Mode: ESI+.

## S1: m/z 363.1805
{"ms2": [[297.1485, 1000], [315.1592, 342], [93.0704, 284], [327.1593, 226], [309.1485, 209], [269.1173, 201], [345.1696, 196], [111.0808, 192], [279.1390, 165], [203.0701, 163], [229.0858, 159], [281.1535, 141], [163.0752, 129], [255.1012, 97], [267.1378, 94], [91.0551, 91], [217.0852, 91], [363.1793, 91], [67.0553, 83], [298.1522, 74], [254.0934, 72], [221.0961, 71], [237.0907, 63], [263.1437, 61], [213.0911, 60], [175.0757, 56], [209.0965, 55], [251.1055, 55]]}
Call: C20H27O6+; most likely C20H26O6 as [M+H]+. No structure assigned. Collision energy 27.5.
Annotated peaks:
67.0553: C5H7+
91.0551: C7H7+
93.0704: C7H9+
111.0808: C7H11O+
163.0752: C10H11O2+
175.0757: C11H11O2+
203.0701: C12H11O3+
213.0911: C14H13O2+
229.0858: C14H13O3+
263.1437: C19H19O+
267.1378: C18H19O2+ (C2H8O4 lost)
269.1173: C17H17O3+ (C3H10O3 lost)
279.1390: C19H19O2+ (CH8O4 lost)
281.1535: C19H21O2+ (CH6O4 lost)
297.1485: C19H21O3+ (CH6O3 lost)
309.1485: C20H21O3+ (3 H2O lost)
315.1592: C19H23O4+ (CH4O2 lost)
327.1593: C20H23O4+ (2 H2O lost)
345.1696: C20H25O5+ (H2O lost)
363.1793: precursor

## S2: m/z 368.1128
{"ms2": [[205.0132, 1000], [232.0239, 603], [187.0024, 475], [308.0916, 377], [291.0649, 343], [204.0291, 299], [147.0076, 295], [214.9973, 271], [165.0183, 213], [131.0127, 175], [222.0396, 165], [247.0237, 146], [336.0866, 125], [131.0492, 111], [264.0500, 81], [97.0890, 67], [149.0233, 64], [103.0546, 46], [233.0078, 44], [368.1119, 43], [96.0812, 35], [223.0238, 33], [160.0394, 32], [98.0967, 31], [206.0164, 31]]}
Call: Ion formula C20H18NO6+; adduct and structure open. Collision energy 27.5.
Annotated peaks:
103.0546: C8H7+
131.0492: C9H7O+
149.0233: C8H5O3+
165.0183: C8H5O4+
204.0291: C10H6NO4+
222.0396: C10H8NO5+
232.0239: C11H6NO5+
247.0237: C12H7O6+
264.0500: C12H10NO6+
291.0649: C18H11O4+ (C2H7NO2 lost)
308.0916: C18H14NO4+ (C2H4O2 lost)
336.0866: C19H14NO5+ (CH4O lost)
368.1119: precursor

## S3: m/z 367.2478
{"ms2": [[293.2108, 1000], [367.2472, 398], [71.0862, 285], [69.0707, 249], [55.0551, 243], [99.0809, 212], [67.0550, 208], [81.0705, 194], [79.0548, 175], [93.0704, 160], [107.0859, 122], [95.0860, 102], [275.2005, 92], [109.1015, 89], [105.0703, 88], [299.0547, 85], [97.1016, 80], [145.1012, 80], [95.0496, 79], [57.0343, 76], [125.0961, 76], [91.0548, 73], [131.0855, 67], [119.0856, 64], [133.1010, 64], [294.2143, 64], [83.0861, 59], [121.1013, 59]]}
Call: Ion formula C21H35O5+; adduct and structure open. Collision energy 27.5.
Annotated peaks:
55.0551: C4H7+
57.0343: C3H5O+
67.0550: C5H7+
69.0707: C5H9+
71.0862: C5H11+
79.0548: C6H7+
81.0705: C6H9+
83.0861: C6H11+
91.0548: C7H7+
93.0704: C7H9+
95.0496: C6H7O+
95.0860: C7H11+
97.1016: C7H13+
99.0809: C6H11O+
105.0703: C8H9+
107.0859: C8H11+
109.1015: C8H13+
119.0856: C9H11+
121.1013: C9H13+
125.0961: C8H13O+
131.0855: C10H11+
133.1010: C10H13+
145.1012: C11H13+
275.2005: C18H27O2+ (C3H8O3 lost)
293.2108: C18H29O3+ (C3H6O2 lost)
367.2472: precursor

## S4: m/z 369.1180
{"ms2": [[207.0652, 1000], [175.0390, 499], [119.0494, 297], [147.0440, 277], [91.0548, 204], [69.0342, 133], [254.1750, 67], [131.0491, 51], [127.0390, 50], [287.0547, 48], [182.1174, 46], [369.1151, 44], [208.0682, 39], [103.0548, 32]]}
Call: Ion formula C17H21O9+; adduct and structure open. Collision energy 27.5.
Annotated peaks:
69.0342: C4H5O+
91.0548: C7H7+
119.0494: C8H7O+
127.0390: C6H7O3+
131.0491: C9H7O+
147.0440: C9H7O2+
175.0390: C10H7O3+
207.0652: C11H11O4+
287.0547: C15H11O6+ (C2H10O3 lost)
369.1151: precursor
Chance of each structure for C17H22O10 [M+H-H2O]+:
COc1cc(C=CC(=O)OC2C(O)C(O)OC(CO)C2O)cc(OC)c1O: 0.06
Sinapoylhexoside, COc1cc(C=CC(=O)OC2OC(CO)C(O)C(O)C2O)cc(OC)c1O: 0.05
COc1cc(C=CC(=O)OCC2OC(O)C(O)C(O)C2O)cc(OC)c1O: 0.04
none of these: 0.85

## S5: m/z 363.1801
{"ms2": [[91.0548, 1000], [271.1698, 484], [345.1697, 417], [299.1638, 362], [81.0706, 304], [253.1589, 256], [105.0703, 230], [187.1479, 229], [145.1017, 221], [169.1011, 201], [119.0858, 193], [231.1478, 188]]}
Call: C20H27O6+; most likely C20H26O6 as [M+H]+. No structure assigned. Class: Prenol lipids. Collision energy 27.5.
Annotated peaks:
81.0706: C6H9+
91.0548: C7H7+
105.0703: C8H9+
119.0858: C9H11+
145.1017: C11H13+
169.1011: C13H13+
187.1479: C14H19+
253.1589: C18H21O+
271.1698: C18H23O2+ (C2H4O4 lost)
299.1638: C19H23O3+ (CH2O2 + H2O lost)
345.1697: C20H25O5+ (H2O lost)
Chance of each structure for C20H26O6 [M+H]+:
Enmein, C=C1C(=O)C23CC1CCC2C12COC(O)C1C(C)(C)C(O)CC2OC3=O: 0.41
C=C1CC23CC1CCC2C12CCC(OC1O)C(C)(C(=O)O)C2C3C(=O)O: 0.03
none of these: 0.56

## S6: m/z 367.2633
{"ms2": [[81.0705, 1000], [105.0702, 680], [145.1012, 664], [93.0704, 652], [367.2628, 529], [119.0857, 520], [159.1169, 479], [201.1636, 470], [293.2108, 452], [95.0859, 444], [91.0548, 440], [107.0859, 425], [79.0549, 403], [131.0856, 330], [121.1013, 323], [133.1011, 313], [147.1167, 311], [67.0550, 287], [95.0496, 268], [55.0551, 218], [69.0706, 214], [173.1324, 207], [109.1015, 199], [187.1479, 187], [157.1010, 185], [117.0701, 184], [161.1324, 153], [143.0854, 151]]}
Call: Ion formula C25H35O2+; adduct and structure open. Collision energy 27.5.
Annotated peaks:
55.0551: C4H7+
67.0550: C5H7+
69.0706: C5H9+
79.0549: C6H7+
81.0705: C6H9+
91.0548: C7H7+
93.0704: C7H9+
95.0496: C6H7O+
95.0859: C7H11+
105.0702: C8H9+
107.0859: C8H11+
109.1015: C8H13+
117.0701: C9H9+
119.0857: C9H11+
121.1013: C9H13+
131.0856: C10H11+
133.1011: C10H13+
143.0854: C11H11+
145.1012: C11H13+
147.1167: C11H15+
157.1010: C12H13+
159.1169: C12H15+
161.1324: C12H17+
173.1324: C13H17+
187.1479: C14H19+
201.1636: C15H21+
367.2628: precursor
Chance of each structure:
CC(C=O)=CC=CC=C(C)C=CC=C(C)C=CC1C(C)=CC(O)CC1(C)C as [M+H]+: 0.19
CC(C=O)=CC=CC=C(C)C=CC=C(C)C=CC1(O)C(C)(C)CCCC1(C)O as [M+H-H2O]+: 0.08
none of these: 0.73

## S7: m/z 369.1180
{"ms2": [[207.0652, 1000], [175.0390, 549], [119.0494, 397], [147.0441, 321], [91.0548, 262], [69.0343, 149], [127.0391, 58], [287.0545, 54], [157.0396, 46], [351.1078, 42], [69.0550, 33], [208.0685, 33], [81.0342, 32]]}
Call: Ion formula C17H21O9+; adduct and structure open. Collision energy 27.5.
Annotated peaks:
69.0343: C4H5O+
91.0548: C7H7+
119.0494: C8H7O+
127.0391: C6H7O3+
147.0441: C9H7O2+
175.0390: C10H7O3+
207.0652: C11H11O4+
287.0545: C15H11O6+ (C2H10O3 lost)
351.1078: C17H19O8+ (H2O lost)
Chance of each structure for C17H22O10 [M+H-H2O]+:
COc1cc(C=CC(=O)OC2C(O)C(O)OC(CO)C2O)cc(OC)c1O: 0.06
Sinapoylhexoside, COc1cc(C=CC(=O)OC2OC(CO)C(O)C(O)C2O)cc(OC)c1O: 0.05
COc1cc(C=CC(=O)OCC2OC(O)C(O)C(O)C2O)cc(OC)c1O: 0.04
none of these: 0.85

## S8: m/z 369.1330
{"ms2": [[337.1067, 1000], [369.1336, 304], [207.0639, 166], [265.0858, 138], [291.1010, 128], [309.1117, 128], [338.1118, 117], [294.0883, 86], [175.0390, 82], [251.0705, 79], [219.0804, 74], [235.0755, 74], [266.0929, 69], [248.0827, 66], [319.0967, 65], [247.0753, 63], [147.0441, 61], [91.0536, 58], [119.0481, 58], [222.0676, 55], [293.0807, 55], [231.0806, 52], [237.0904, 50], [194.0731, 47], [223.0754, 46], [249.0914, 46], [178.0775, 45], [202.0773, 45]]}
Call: Ion formula C21H21O6+; adduct and structure open. Collision energy 27.5.
Annotated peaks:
91.0536: C7H7+
147.0441: C9H7O2+
175.0390: C10H7O3+
219.0804: C16H11O+
223.0754: C15H11O2+
231.0806: C17H11O+
235.0755: C16H11O2+
237.0904: C16H13O2+
247.0753: C17H11O2+
249.0914: C17H13O2+
251.0705: C16H11O3+
265.0858: C17H13O3+
291.1010: C19H15O3+ (C2H6O3 lost)
293.0807: C18H13O4+ (C3H8O2 lost)
309.1117: C19H17O4+ (C2H4O2 lost)
319.0967: C20H15O4+ (CH6O2 lost)
337.1067: C20H17O5+ (CH4O lost)
369.1336: precursor

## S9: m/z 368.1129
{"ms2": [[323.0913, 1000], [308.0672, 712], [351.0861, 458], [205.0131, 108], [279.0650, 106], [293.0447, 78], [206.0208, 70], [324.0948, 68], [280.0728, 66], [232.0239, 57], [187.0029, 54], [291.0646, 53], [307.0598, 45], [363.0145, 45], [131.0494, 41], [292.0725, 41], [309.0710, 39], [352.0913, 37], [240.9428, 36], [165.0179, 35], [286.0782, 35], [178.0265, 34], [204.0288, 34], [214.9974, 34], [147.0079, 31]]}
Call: Ion formula C20H18NO6+; adduct and structure open. Collision energy 27.5.
Annotated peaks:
131.0494: C9H7O+
232.0239: C11H6NO5+
279.0650: C17H11O4+ (C3H7NO2 lost)
291.0646: C18H11O4+ (C2H7NO2 lost)
293.0447: C17H9O5+ (C3H9NO lost)
307.0598: C18H11O5+ (C2H7NO lost)
323.0913: C19H15O5+ (CH3NO lost)
351.0861: C20H15O6+ (NH3 lost)

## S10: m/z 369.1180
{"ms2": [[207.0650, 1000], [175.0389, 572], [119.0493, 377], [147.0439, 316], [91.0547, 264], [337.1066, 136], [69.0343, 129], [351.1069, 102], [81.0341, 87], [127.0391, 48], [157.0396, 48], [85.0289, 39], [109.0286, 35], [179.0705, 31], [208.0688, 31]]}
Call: Ion formula C17H21O9+; adduct and structure open. Collision energy 27.5.
Annotated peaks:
69.0343: C4H5O+
81.0341: C5H5O+
91.0547: C7H7+
119.0493: C8H7O+
127.0391: C6H7O3+
147.0439: C9H7O2+
175.0389: C10H7O3+
207.0650: C11H11O4+
351.1069: C17H19O8+ (H2O lost)
Chance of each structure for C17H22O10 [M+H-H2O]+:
COc1cc(C=CC(=O)OC2C(O)C(O)OC(CO)C2O)cc(OC)c1O: 0.06
Sinapoylhexoside, COc1cc(C=CC(=O)OC2OC(CO)C(O)C(O)C2O)cc(OC)c1O: 0.05
COc1cc(C=CC(=O)OCC2OC(O)C(O)C(O)C2O)cc(OC)c1O: 0.04
none of these: 0.85

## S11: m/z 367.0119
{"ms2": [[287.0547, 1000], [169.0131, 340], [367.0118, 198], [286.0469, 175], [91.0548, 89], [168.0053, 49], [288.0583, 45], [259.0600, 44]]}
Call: C15H11O9S+; most likely C15H10O9S as [M+H]+. No structure assigned. Class: Flavonoids. Collision energy 27.5.
Annotated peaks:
91.0548: C7H7+
169.0131: C7H5O5+
259.0600: C14H11O5+
286.0469: C15H10O6+•
287.0547: C15H11O6+ (SO3 lost)
367.0118: precursor

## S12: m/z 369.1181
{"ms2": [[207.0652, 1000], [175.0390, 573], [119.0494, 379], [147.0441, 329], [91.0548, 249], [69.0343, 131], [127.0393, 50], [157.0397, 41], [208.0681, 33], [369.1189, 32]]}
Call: Ion formula C17H21O9+; adduct and structure open. Collision energy 27.5.
Annotated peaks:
69.0343: C4H5O+
91.0548: C7H7+
119.0494: C8H7O+
127.0393: C6H7O3+
147.0441: C9H7O2+
175.0390: C10H7O3+
207.0652: C11H11O4+
369.1189: precursor
Chance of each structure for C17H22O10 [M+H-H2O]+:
COc1cc(C=CC(=O)OC2C(O)C(O)OC(CO)C2O)cc(OC)c1O: 0.06
Sinapoylhexoside, COc1cc(C=CC(=O)OC2OC(CO)C(O)C(O)C2O)cc(OC)c1O: 0.05
COc1cc(C=CC(=O)OCC2OC(O)C(O)C(O)C2O)cc(OC)c1O: 0.04
none of these: 0.85

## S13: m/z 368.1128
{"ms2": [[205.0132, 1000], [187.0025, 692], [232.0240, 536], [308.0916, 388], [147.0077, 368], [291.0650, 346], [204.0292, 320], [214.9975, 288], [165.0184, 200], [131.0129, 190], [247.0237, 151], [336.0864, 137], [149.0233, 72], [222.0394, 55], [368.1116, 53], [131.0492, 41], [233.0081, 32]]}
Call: C20H18NO6+; most likely C20H17NO6 as [M+H]+. No structure assigned. Collision energy 27.5.
Annotated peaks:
131.0492: C9H7O+
149.0233: C8H5O3+
165.0184: C8H5O4+
204.0292: C10H6NO4+
222.0394: C10H8NO5+
232.0240: C11H6NO5+
247.0237: C12H7O6+
291.0650: C18H11O4+ (C2H7NO2 lost)
308.0916: C18H14NO4+ (C2H4O2 lost)
336.0864: C19H14NO5+ (CH4O lost)
368.1116: precursor

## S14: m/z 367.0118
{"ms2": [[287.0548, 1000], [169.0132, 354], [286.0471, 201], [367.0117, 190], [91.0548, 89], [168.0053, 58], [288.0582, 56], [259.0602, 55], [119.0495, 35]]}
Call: C15H11O9S+; most likely C15H10O9S as [M+H]+. No structure assigned. Class: Flavonoids. Collision energy 27.5.
Annotated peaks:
91.0548: C7H7+
169.0132: C7H5O5+
259.0602: C14H11O5+
286.0471: C15H10O6+•
287.0548: C15H11O6+ (SO3 lost)
367.0117: precursor

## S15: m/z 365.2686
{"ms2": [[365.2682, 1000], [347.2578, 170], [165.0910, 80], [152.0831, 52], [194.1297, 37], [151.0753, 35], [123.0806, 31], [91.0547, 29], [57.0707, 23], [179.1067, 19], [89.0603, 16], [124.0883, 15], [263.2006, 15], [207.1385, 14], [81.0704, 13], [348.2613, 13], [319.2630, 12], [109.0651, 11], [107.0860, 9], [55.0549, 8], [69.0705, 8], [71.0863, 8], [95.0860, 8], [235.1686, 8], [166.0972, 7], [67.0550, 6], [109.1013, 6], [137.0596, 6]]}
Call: Ion formula C22H37O4+; adduct and structure open. Collision energy 27.5.
Annotated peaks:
55.0549: C4H7+
57.0707: C4H9+
69.0705: C5H9+
71.0863: C5H11+
81.0704: C6H9+
91.0547: C7H7+
95.0860: C7H11+
107.0860: C8H11+
109.0651: C7H9O+
123.0806: C8H11O+
151.0753: C9H11O2+
152.0831: C9H12O2+•
165.0910: C10H13O2+
179.1067: C11H15O2+
194.1297: C12H18O2+•
207.1385: C13H19O2+
235.1686: C15H23O2+
263.2006: C17H27O2+
319.2630: C21H35O2+ (CH2O2 lost)
347.2578: C22H35O3+ (H2O lost)
365.2682: precursor

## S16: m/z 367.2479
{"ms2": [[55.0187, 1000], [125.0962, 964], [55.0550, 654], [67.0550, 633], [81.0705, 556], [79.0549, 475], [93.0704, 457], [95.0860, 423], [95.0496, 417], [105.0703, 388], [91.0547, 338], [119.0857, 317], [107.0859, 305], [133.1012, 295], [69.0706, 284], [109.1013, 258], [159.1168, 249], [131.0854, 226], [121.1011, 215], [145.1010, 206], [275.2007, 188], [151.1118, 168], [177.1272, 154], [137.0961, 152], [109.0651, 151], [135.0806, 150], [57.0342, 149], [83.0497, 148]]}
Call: Ion formula C21H35O5+; adduct and structure open. Collision energy 27.5.
Annotated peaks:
55.0187: C3H3O+
55.0550: C4H7+
57.0342: C3H5O+
67.0550: C5H7+
69.0706: C5H9+
79.0549: C6H7+
81.0705: C6H9+
83.0497: C5H7O+
91.0547: C7H7+
93.0704: C7H9+
95.0496: C6H7O+
95.0860: C7H11+
105.0703: C8H9+
107.0859: C8H11+
109.0651: C7H9O+
109.1013: C8H13+
119.0857: C9H11+
121.1011: C9H13+
125.0962: C8H13O+
131.0854: C10H11+
133.1012: C10H13+
135.0806: C9H11O+
137.0961: C9H13O+
145.1010: C11H13+
151.1118: C10H15O+
159.1168: C12H15+
177.1272: C12H17O+
275.2007: C18H27O2+ (C3H8O3 lost)

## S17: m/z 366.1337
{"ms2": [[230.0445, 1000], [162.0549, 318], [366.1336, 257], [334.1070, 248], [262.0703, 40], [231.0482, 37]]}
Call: Ion formula C21H20NO5+; adduct and structure open. Collision energy 27.5.
Annotated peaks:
162.0549: C9H8NO2+
230.0445: C12H8NO4+
334.1070: C20H16NO4+ (CH4O lost)
366.1336: precursor

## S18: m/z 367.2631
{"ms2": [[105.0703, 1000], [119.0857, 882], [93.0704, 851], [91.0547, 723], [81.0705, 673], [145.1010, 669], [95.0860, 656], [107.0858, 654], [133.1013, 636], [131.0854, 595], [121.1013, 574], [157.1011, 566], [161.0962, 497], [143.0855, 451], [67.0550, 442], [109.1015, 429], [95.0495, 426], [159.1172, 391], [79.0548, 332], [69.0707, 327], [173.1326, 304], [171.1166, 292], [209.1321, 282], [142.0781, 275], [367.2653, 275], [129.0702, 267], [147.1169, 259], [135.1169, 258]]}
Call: Ion formula C25H35O2+; adduct and structure open. Class: Prenol lipids. Collision energy 27.5.
Annotated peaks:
67.0550: C5H7+
69.0707: C5H9+
79.0548: C6H7+
81.0705: C6H9+
91.0547: C7H7+
93.0704: C7H9+
95.0495: C6H7O+
95.0860: C7H11+
105.0703: C8H9+
107.0858: C8H11+
109.1015: C8H13+
119.0857: C9H11+
121.1013: C9H13+
129.0702: C10H9+
131.0854: C10H11+
133.1013: C10H13+
135.1169: C10H15+
142.0781: C11H10+•
143.0855: C11H11+
145.1010: C11H13+
147.1169: C11H15+
157.1011: C12H13+
159.1172: C12H15+
161.0962: C11H13O+
171.1166: C13H15+
173.1326: C13H17+
209.1321: C16H17+
367.2653: precursor

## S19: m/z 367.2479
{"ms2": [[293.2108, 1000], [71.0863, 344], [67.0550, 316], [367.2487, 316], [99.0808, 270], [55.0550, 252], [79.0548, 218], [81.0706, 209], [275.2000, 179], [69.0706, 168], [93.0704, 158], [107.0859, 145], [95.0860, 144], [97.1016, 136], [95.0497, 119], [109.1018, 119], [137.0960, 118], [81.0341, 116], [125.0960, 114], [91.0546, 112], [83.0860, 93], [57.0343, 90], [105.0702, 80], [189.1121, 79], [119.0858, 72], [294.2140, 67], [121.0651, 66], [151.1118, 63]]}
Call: Ion formula C21H35O5+; adduct and structure open. Collision energy 27.5.
Annotated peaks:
55.0550: C4H7+
57.0343: C3H5O+
67.0550: C5H7+
69.0706: C5H9+
71.0863: C5H11+
79.0548: C6H7+
81.0341: C5H5O+
81.0706: C6H9+
83.0860: C6H11+
91.0546: C7H7+
93.0704: C7H9+
95.0497: C6H7O+
95.0860: C7H11+
97.1016: C7H13+
99.0808: C6H11O+
105.0702: C8H9+
107.0859: C8H11+
109.1018: C8H13+
119.0858: C9H11+
121.0651: C8H9O+
125.0960: C8H13O+
137.0960: C9H13O+
151.1118: C10H15O+
189.1121: C9H17O4+
275.2000: C18H27O2+ (C3H8O3 lost)
293.2108: C18H29O3+ (C3H6O2 lost)
367.2487: precursor

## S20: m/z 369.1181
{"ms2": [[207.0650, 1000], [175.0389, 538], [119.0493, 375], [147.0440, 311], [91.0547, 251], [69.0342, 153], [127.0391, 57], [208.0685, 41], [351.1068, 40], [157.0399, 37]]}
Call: Ion formula C17H21O9+; adduct and structure open. Collision energy 27.5.
Annotated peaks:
69.0342: C4H5O+
91.0547: C7H7+
119.0493: C8H7O+
127.0391: C6H7O3+
147.0440: C9H7O2+
175.0389: C10H7O3+
207.0650: C11H11O4+
351.1068: C17H19O8+ (H2O lost)
Chance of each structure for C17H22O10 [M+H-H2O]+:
COc1cc(C=CC(=O)OC2C(O)C(O)OC(CO)C2O)cc(OC)c1O: 0.06
Sinapoylhexoside, COc1cc(C=CC(=O)OC2OC(CO)C(O)C(O)C2O)cc(OC)c1O: 0.05
COc1cc(C=CC(=O)OCC2OC(O)C(O)C(O)C2O)cc(OC)c1O: 0.04
none of these: 0.85

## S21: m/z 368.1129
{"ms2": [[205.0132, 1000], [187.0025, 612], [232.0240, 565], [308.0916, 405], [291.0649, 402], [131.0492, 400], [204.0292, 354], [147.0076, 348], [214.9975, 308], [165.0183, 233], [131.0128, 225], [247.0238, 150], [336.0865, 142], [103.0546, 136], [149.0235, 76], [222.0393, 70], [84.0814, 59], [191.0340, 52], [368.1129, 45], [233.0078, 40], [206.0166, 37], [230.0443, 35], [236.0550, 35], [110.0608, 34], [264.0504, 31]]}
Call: Ion formula C20H18NO6+; adduct and structure open. Collision energy 27.5.
Annotated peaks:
84.0814: C5H10N+
103.0546: C8H7+
131.0492: C9H7O+
149.0235: C8H5O3+
165.0183: C8H5O4+
191.0340: C10H7O4+
204.0292: C10H6NO4+
222.0393: C10H8NO5+
232.0240: C11H6NO5+
247.0238: C12H7O6+
291.0649: C18H11O4+ (C2H7NO2 lost)
308.0916: C18H14NO4+ (C2H4O2 lost)
336.0865: C19H14NO5+ (CH4O lost)
368.1129: precursor

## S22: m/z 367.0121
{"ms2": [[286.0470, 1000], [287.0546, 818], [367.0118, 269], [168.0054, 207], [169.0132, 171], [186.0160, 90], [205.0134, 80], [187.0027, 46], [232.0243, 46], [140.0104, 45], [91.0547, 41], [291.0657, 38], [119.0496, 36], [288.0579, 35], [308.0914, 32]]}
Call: C15H11O9S+; most likely C15H10O9S as [M+H]+. No structure assigned. Class: Flavonoids. Collision energy 27.5.
Annotated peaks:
91.0547: C7H7+
168.0054: C7H4O5+•
169.0132: C7H5O5+
286.0470: C15H10O6+•
287.0546: C15H11O6+ (SO3 lost)
367.0118: precursor

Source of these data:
Study organism: Scutellaria barbata
Acquired on: Q Exactive
Data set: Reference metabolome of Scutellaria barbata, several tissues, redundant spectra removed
